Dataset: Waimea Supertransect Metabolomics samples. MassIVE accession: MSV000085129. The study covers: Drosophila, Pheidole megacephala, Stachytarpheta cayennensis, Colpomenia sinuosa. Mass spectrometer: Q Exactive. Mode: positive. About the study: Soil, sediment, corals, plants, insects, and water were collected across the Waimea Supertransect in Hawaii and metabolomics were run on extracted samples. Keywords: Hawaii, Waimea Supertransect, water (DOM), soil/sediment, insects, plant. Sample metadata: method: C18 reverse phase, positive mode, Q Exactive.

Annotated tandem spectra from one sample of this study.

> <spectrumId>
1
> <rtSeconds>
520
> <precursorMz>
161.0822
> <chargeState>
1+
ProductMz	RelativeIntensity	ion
79.0297	234	C4H3N2+
93.0452	705	C5H5N2+
95.0609	188	C5H7N2+
96.0449	275
111.0556	100
119.0607	216	C7H7N2+
120.0559	999
121.0637	306	C6H7N3+•
134.0714	214
161.0822	933	C8H9N4+ (precursor)
$$$$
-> Composition C8H9N4+; not identified further. Confidence 1.00.

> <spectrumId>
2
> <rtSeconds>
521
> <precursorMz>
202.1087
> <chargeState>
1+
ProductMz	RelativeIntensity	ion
93.0453	43	C5H5N2+
120.0560	106
121.0638	32
161.0823	999	C8H9N4+
179.0929	241
202.1089	113	C10H12N5+ (precursor)
$$$$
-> Composition C10H12N5+; not identified further. Confidence 1.00.

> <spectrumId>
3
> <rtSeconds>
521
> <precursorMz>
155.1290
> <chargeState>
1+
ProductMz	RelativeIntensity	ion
97.0764	31	C5H9N2+
98.0718	196	C4H8N3+
109.0767	55	C6H9N2+
112.0873	164	C5H10N3+
113.0951	36
113.9642	130
114.1030	305	C5H12N3+
138.0661	33
138.1024	43	C7H12N3+
155.1291	999	C7H15N4+ (precursor)
$$$$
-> Best ion formula, uncertain: C7H15N4+. Confidence 0.75.

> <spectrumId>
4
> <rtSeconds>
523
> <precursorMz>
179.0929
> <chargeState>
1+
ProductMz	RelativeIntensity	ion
95.0609	322	C5H7N2+
110.0717	32
120.0560	56
137.0823	999	C6H9N4+
161.0823	30
179.0928	102	C8H11N4O+ (precursor)
$$$$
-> Composition C8H11N4O+; not identified further. Confidence 1.00.

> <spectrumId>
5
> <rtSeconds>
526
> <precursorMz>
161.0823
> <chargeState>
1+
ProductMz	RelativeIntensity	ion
79.0297	258	C4H3N2+
92.0500	106	C6H6N+
93.0452	736	C5H5N2+
95.0608	183	C5H7N2+
96.0449	277
119.0606	195	C7H7N2+
120.0558	999
121.0636	287	C6H7N3+•
134.0714	202
161.0822	913	C8H9N4+ (precursor)
$$$$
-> Composition C8H9N4+; not identified further. Confidence 1.00.
